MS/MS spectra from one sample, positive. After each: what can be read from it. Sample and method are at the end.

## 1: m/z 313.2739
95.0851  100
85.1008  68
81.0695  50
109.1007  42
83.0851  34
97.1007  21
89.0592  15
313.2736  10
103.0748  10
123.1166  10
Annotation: Ion formula C19H37O3+; adduct and structure open. Likely class: Glycerolipids. (p = 1.00). RT = 15.3 min.
Peak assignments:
81.0695: C6H9+
83.0851: C6H11+
85.1008: C6H13+
95.0851: C7H11+
97.1007: C7H13+
103.0748: C5H11O2+
109.1007: C8H13+
123.1166: C9H15+
313.2736: C19H37O3+ (precursor)

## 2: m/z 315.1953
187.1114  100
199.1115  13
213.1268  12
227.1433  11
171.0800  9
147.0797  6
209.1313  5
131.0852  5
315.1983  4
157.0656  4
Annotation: Level 2: 1,4a-dimethyl-9-oxo-7-propan-2-yl-3,4,10,10a-tetrahydro-2H-phenanthrene-1-carboxylic acid | C20H26O3 | [M+H]+ | CC(C)c1ccc2c(c1)C(=O)CC1C(C)(C(=O)O)CCCC21C. Belongs to Prenol lipids. RT = 15.5 min.
Peak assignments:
131.0852: C10H11+
147.0797: C10H11O+
171.0800: C12H11O+
187.1114: C13H15O+
199.1115: C14H15O+
209.1313: C16H17+
213.1268: C15H17O+

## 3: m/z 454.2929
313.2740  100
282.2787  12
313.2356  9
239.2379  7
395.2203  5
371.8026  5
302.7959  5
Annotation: LPE 16:0, C21H44NO7P, [M+H]+; lysophosphatidylethanolamine by its class-specific fragments. RT = 15.5 min.
Peak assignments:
282.2787: C18H36NO+
313.2356: C18H33O4+

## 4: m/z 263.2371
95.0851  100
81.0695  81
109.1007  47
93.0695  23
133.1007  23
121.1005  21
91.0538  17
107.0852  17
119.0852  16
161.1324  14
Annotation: Ion formula C18H31O+; adduct and structure open. Likely class: Fatty Acyls. (p = 1.00). RT = 15.6 min.
Peak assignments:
81.0695: C6H9+
91.0538: C7H7+
93.0695: C7H9+
95.0851: C7H11+
107.0852: C8H11+
109.1007: C8H13+
119.0852: C9H11+
121.1005: C9H13+
133.1007: C10H13+
161.1324: C12H17+

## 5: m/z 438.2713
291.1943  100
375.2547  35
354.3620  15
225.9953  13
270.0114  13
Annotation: Unknown. RT = 15.7 min

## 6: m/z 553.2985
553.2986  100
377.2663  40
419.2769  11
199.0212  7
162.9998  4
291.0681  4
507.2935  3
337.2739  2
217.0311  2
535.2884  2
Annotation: Likely formula C27H46O10 ([M+Na]+, ion C27H46NaO10+). (p = 0.98). RT = 15.7 min.
Peak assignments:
162.9998: C6H4NaO4+
199.0212: C6H8NaO6+
217.0311: C6H10NaO7+
291.0681: C9H16NaO9+
377.2663: C23H37O4+
419.2769: C25H39O5+
553.2986: C27H46NaO10+ (precursor)
Chance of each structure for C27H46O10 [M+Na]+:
CCCCCC=CCC=CCCCCCCCC(=O)OCC(O)COC1OC(C(=O)O)C(O)C(O)C1O 0.20
other 0.80

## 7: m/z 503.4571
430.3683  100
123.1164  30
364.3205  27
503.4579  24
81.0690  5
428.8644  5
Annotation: No annotation. RT = 15.7 min

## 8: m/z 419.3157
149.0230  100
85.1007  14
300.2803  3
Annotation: Likely formula C26H42O4 ([M+H]+, ion C26H43O4+). Likely class: Benzene and substituted derivatives. (p = 0.94). RT = 15.8 min.
Peak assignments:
85.1007: C6H13+
149.0230: C8H5O3+
Chance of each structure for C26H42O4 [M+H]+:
Diisononyl phthalate, CC(C)CCCCCCOC(=O)c1ccccc1C(=O)OCCCCCCC(C)C 0.30
Dinonyl phthalate, CCCCCCCCCOC(=O)c1ccccc1C(=O)OCCCCCCCCC 0.06
Octyl decyl phthalate, CCCCCCCCCCOC(=O)c1ccccc1C(=O)OCCCCCCCC 0.04
other 0.60

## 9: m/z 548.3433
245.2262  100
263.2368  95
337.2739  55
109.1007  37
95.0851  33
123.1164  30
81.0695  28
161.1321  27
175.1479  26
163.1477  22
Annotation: Likely formula C27H46O10 ([M+NH4]+, ion C27H50NO10+). Likely class: Fatty Acyls. (p = 0.93). RT = 15.9 min.
Peak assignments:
81.0695: C6H9+
95.0851: C7H11+
109.1007: C8H13+
123.1164: C9H15+
161.1321: C12H17+
163.1477: C12H19+
175.1479: C13H19+
245.2262: C18H29+
263.2368: C18H31O+

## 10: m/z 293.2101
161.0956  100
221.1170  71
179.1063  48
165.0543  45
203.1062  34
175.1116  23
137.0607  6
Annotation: No annotation. RT = 16.0 min

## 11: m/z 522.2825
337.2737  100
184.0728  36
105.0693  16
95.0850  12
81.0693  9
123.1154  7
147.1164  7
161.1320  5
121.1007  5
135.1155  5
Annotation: Likely formula C24H44NO9P ([M+H]+, ion C24H45NO9P+). Likely class: Glycerophospholipids. (p = 0.92). RT = 16.0 min.
Peak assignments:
81.0693: C6H9+
95.0850: C7H11+
105.0693: C8H9+
121.1007: C9H13+
135.1155: C10H15+
147.1164: C11H15+
161.1320: C12H17+
184.0728: C5H15NO4P+

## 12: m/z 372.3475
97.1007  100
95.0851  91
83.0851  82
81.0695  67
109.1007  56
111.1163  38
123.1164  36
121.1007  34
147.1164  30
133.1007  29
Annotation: Ion formula C22H46NO3+; adduct and structure open. (p = 1.00). RT = 16.3 min.
Peak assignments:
81.0695: C6H9+
83.0851: C6H11+
95.0851: C7H11+
97.1007: C7H13+
109.1007: C8H13+
111.1163: C8H15+
121.1007: C9H13+
123.1164: C9H15+
133.1007: C10H13+
147.1164: C11H15+

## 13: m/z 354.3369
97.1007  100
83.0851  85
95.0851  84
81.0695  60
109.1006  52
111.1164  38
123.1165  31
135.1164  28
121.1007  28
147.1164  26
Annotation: Ion formula C22H44NO2+; adduct and structure open. (p = 0.96). RT = 16.3 min.
Peak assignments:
81.0695: C6H9+
83.0851: C6H11+
95.0851: C7H11+
97.1007: C7H13+
109.1006: C8H13+
111.1164: C8H15+
121.1007: C9H13+
123.1165: C9H15+
135.1164: C10H15+
147.1164: C11H15+

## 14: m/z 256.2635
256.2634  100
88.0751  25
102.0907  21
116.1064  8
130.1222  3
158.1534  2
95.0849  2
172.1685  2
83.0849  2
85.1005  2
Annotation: Tentative: Palmitamide (C16H33NO, [M+H]+), CCCCCCCCCCCCCCCC(N)=O, or a close isomer. Chain, branch and double-bond positions are not determined. Belongs to Fatty Acyls. RT = 16.4 min.
Peak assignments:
83.0849: C6H11+
85.1005: C6H13+
88.0751: C4H10NO+
102.0907: C5H12NO+
116.1064: C6H14NO+
130.1222: C7H16NO+
158.1534: C9H20NO+ (loss of C7H14)
172.1685: C10H22NO+ (loss of C6H12)
256.2634: C16H34NO+ (precursor)

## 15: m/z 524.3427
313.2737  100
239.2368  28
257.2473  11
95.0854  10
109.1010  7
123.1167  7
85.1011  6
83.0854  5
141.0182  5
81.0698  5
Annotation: Likely formula C25H46O10 ([M+NH4]+, ion C25H50NO10+). Likely class: Fatty Acyls. (p = 0.98). RT = 16.6 min.
Peak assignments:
81.0698: C6H9+
83.0854: C6H11+
85.1011: C6H13+
95.0854: C7H11+
109.1010: C8H13+
123.1167: C9H15+
141.0182: C6H5O4+
239.2368: C16H31O+
257.2473: C16H33O2+
313.2737: C19H37O3+
Chance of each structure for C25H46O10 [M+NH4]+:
CCCCCCCCCCCCCCCC(=O)OCC(O)COC1OC(C(=O)O)C(O)C(O)C1O (in silico) 0.15
CCCCCCCCCCCCCCCC(=O)OCC(CO)OC1OC(C(=O)O)C(O)C(O)C1O (in silico) 0.05
other 0.80

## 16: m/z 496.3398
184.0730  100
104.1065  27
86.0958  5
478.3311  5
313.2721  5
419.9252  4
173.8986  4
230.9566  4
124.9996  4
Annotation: Fragments are those of a lysophosphatidylcholine. Mass fits LPC 16:0, C24H50NO7P, as [M+H]+. RT = 16.6 min.
Peak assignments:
86.0958: C5H12N+
104.1065: C5H14NO+
184.0730: C5H15NO4P+
313.2721: C19H37O3+

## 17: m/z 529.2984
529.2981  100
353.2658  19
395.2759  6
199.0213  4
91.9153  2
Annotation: Likely formula C25H46O10 ([M+Na]+, ion C25H46NaO10+). (p = 0.99). RT = 16.7 min.
Peak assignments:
199.0213: C6H8NaO6+
353.2658: C19H38NaO4+
395.2759: C21H40NaO5+
529.2981: C25H46NaO10+ (precursor)

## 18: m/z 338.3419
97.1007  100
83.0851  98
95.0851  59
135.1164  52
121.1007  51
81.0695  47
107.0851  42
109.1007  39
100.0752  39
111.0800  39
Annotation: Ion formula C22H44NO+; adduct and structure open. Likely class: Fatty Acyls. (p = 1.00). RT = 17.1 min.
Peak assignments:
81.0695: C6H9+
83.0851: C6H11+
95.0851: C7H11+
97.1007: C7H13+
100.0752: C5H10NO+
107.0851: C8H11+
109.1007: C8H13+
111.0800: C7H11O+
121.1007: C9H13+
135.1164: C10H15+

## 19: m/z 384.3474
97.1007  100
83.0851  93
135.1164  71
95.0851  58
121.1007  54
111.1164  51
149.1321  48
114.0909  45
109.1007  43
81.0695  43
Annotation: Likely formula C23H45NO3 ([M+H]+, ion C23H46NO3+). Likely class: Fatty Acyls. (p = 0.97). RT = 17.2 min.
Peak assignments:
81.0695: C6H9+
83.0851: C6H11+
95.0851: C7H11+
97.1007: C7H13+
109.1007: C8H13+
111.1164: C8H15+
114.0909: C6H12NO+
121.1007: C9H13+
135.1164: C10H15+
149.1321: C11H17+
Chance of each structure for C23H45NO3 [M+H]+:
23-amino-23-oxotricosanoic acid, NC(=O)CCCCCCCCCCCCCCCCCCCCCC(=O)O 0.13
other 0.87

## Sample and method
Organism or sample type: Sorghum bicolor
Instrument: Orbitrap Fusion
Preparation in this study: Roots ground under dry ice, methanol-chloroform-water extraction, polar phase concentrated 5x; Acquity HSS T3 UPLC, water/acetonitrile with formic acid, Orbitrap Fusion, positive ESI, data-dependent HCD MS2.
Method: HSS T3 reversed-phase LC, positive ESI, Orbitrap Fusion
Strain: accession PI56
Material: root
Title: Sorghum Root Metabolomics
Keywords: Sorghum, root, plant
